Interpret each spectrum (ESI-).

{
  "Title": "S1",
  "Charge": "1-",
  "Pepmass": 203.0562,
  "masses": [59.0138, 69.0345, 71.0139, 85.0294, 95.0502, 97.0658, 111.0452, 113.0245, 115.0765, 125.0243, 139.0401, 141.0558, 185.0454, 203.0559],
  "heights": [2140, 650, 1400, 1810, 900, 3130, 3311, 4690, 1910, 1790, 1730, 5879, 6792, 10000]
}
Main product ions: 185.0454 C8H9O5-, 141.0558 C7H9O3-. Ion C8H11O6-, likely [M-H]- of C8H12O6; structure open. Collision energy 27.5.
Candidates for C8H12O6 [M-H]-, with the chance of each: 0.18 pentane-1,3,5-tricarboxylic acid, O=C(O)CCC(CCC(=O)O)C(=O)O; 0.82 not listed

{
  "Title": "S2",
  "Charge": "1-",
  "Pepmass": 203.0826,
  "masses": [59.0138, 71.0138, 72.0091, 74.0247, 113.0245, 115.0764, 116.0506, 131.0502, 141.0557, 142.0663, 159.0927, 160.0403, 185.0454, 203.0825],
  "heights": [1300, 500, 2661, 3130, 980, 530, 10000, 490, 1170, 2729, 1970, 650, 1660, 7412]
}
Diagnostic: 74.0247 glycinate. Level 3: C11H12N2O2 | [M-H]- | Tryptophan or isomer | c1cccc2c(CC(N)C(=O)O)c[nH]c12. Class: Organoheterocyclic compounds > Indoles and derivatives. Collision energy 27.5.

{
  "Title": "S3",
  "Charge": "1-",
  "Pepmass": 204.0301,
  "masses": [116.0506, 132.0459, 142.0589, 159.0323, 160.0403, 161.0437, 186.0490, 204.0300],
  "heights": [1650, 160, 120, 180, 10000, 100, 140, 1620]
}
Ion C10H6NO4-, likely [M-H]- of C10H7NO4; structure open. Class: Quinolines and derivatives. Collision energy 27.5.

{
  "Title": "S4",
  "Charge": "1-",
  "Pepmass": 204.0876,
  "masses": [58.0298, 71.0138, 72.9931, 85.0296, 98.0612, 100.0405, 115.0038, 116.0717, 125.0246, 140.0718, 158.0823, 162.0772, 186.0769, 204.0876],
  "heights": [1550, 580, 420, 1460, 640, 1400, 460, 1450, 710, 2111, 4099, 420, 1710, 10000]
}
Ion formula C8H14NO5-; adduct and structure open. Collision energy 27.5.

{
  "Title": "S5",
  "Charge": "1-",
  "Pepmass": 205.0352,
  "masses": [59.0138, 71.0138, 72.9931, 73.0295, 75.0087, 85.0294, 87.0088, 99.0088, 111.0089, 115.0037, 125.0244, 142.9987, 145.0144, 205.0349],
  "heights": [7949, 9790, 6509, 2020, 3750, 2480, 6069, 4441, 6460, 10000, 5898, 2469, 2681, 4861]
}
Main product ions: 115.0037 C4H3O4-, 72.9931 C2HO3-, 71.0138 C3H3O2-, 59.0138 C2H3O2-. Ion formula C7H9O7-; adduct and structure open. Collision energy 27.5.

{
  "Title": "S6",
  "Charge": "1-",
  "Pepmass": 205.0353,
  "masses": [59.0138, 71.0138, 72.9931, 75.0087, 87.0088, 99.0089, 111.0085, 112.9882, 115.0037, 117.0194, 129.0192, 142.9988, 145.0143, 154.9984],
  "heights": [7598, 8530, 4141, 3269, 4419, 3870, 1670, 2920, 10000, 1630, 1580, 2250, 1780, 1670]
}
Peaks explained: 115.0037 C4H3O4-, 99.0089 C4H3O3-, 87.0088 C3H3O3-, 72.9931 C2HO3-, 71.0138 C3H3O2-, 59.0138 C2H3O2-. Ion formula C7H9O7-; adduct and structure open. Collision energy 27.5.

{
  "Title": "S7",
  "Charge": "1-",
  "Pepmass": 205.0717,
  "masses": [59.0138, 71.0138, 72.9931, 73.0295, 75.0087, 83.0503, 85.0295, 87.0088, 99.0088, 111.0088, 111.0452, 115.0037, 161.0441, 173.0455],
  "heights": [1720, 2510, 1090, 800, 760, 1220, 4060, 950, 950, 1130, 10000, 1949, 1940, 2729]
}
Peaks explained: 173.0455 C7H9O5-, 111.0452 C6H7O2-, 85.0295 C4H5O2-, 71.0138 C3H3O2-. Ion C8H13O6-, likely [M-H]- of C8H14O6; structure open. Collision energy 27.5.
Candidates for C8H14O6 [M-H]-, with the chance of each: 0.22 4,5-dihydroxy-3-methoxy-6-methyloxane-2-carboxylic acid, COC1C(C(=O)O)OC(C)C(O)C1O; 0.78 not listed

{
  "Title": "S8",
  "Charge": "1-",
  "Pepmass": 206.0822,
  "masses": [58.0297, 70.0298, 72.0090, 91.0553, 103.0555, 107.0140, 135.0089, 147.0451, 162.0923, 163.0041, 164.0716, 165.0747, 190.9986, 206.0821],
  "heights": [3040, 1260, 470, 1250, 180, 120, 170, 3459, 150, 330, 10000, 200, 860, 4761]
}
Fragments: 164.0716 C9H10NO2-, 147.0451 C9H7O2-, 70.0298 C3H4NO-, 58.0297 C2H4NO-. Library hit: N-acetylphenylalanine; C11H13NO3; [M-H]-; CC(=O)NC(Cc1ccccc1)C(=O)O. Class: Organic acids and derivatives > Carboxylic acids and derivatives. Collision energy 27.5.

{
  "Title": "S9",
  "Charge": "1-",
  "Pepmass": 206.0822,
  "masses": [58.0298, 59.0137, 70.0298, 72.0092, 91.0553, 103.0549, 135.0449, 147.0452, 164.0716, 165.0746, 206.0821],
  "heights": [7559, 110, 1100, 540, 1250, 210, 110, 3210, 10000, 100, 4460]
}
The precursor loses C2H2O (ketene) to 164.0716. Neutral formula C11H13NO3 ([M-H]-); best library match N-acetylphenylalanine, SMILES CC(=O)NC(Cc1ccccc1)C(=O)O. Class: Organic acids and derivatives > Carboxylic acids and derivatives. Collision energy 27.5.

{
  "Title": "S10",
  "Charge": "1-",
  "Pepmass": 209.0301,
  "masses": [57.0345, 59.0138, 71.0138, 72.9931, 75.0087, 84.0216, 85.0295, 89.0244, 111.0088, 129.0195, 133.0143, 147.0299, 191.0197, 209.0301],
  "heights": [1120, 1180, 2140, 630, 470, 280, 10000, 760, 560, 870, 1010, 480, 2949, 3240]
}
Losses: H2O (water) to 191.0197. [M-H]-, C6H10O8, O=C(O)C(O)C(O)C(O)C(O)C(=O)O, Mucic acid [level 2]. Collision energy 27.5.

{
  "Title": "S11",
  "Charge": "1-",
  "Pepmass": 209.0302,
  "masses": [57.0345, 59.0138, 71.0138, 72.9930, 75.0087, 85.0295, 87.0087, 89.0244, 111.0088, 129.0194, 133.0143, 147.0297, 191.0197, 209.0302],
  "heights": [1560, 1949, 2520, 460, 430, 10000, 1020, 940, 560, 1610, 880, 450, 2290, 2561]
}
Fragments: 191.0197 C6H7O7-, 85.0295 C4H5O2-, 71.0138 C3H3O2-, 59.0138 C2H3O2-. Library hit: Mucic acid; C6H10O8; [M-H]-; C(O)(C(O)C(=O)O)C(O)C(O)C(=O)O. Belongs to Organooxygen compounds. Collision energy 27.5.

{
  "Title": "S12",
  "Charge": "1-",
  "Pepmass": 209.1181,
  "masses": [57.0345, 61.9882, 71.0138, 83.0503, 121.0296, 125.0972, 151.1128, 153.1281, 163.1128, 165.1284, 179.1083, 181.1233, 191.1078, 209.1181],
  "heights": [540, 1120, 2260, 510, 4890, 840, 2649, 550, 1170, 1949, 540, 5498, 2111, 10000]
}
Assigned ions: 181.1233 C11H17O2-, 121.0296 C7H5O2-. Ion formula C12H17O3-; adduct and structure open. Collision energy 27.5.

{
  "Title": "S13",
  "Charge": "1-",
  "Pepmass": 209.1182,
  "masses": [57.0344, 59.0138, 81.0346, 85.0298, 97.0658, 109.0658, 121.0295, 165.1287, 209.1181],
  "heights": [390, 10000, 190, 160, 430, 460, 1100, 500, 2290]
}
Assigned ions: 165.1287 C11H17O-, 59.0138 C2H3O2-. [M-H]- of Jasmonic acid (C12H18O3); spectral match. CCC=CCC1C(=O)CCC1CC(=O)O. Belongs to Fatty Acyls. Collision energy 27.5.

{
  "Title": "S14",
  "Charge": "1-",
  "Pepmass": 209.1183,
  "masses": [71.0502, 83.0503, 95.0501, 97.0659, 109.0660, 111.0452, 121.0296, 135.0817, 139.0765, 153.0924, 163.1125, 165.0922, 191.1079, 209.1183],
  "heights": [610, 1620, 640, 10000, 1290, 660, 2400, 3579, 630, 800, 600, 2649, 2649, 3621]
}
Ion formula C12H17O3-; adduct and structure open. Collision energy 27.5.

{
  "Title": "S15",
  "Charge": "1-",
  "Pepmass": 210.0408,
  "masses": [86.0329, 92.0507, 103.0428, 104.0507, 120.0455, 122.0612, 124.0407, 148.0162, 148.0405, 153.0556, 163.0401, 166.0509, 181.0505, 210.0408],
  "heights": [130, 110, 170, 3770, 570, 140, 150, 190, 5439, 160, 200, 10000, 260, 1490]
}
Main product ions: 166.0509 C8H8NO3-, 148.0405 C8H6NO2-. Ion C9H8NO5-, likely [M-H]- of C9H9NO5; structure open. Collision energy 27.5.
Candidates for C9H9NO5 [M-H]-, with the chance of each: 0.07 Betalamic acid, O=CC=C1C=C(C(=O)O)NC(C(=O)O)C1; 0.06 O=C(O)C(=O)C=CC1=CNC(C(=O)O)C1; 0.05 O=CC(C(=O)O)=C1C=CNC(C(=O)O)C1; 0.82 not listed

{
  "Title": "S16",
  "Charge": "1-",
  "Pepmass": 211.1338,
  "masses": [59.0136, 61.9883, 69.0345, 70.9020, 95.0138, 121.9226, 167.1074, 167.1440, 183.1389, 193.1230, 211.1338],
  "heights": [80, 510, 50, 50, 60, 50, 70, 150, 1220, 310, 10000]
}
Fragment formulas: 193.1230 C12H17O2-, 183.1389 C11H19O2-, 167.1440 C11H19O-, 167.1074 C10H15O2-, 95.0138 C5H3O2-, 59.0136 C2H3O2-. Ion formula C12H19O3-; adduct and structure open. Class: Fatty Acyls. Collision energy 27.5.

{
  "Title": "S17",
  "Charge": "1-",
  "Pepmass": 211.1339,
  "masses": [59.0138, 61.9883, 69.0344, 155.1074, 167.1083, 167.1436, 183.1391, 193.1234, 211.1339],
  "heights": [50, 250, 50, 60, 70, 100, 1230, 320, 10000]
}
Fragments: 193.1234 C12H17O2-, 183.1391 C11H19O2-. Ion formula C12H19O3-; adduct and structure open. Class: Fatty Acyls. Collision energy 27.5.

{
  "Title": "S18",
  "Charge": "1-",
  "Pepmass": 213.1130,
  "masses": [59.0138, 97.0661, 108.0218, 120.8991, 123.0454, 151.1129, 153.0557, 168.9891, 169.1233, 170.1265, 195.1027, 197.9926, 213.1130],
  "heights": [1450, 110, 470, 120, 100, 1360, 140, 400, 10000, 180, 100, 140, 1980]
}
Main product ions: 169.1233 C10H17O2-, 151.1129 C10H15O-, 59.0138 C2H3O2-. Ion formula C11H17O4-; adduct and structure open. Collision energy 27.5.

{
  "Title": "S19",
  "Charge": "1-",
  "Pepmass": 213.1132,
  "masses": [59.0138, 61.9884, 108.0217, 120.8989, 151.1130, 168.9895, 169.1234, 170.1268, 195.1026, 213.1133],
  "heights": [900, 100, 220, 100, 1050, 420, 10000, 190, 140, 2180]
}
Fragment formulas: 169.1234 C10H17O2-, 151.1130 C10H15O-, 59.0138 C2H3O2-. Ion formula C11H17O4-; adduct and structure open. Collision energy 27.5.

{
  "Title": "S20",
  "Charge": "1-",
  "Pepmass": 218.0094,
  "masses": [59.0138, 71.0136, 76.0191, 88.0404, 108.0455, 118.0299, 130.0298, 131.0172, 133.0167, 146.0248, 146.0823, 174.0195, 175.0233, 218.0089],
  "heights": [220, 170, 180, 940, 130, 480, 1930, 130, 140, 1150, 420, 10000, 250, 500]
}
Ion C10H4NO5-, likely [M-H]- of C10H5NO5; structure open. Collision energy 27.5.

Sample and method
Organism listed for the study: Melia azedarach
MS platform: Q Exactive
Study: Reference metabolome of Melia azedarach, several tissues, redundant spectra removed
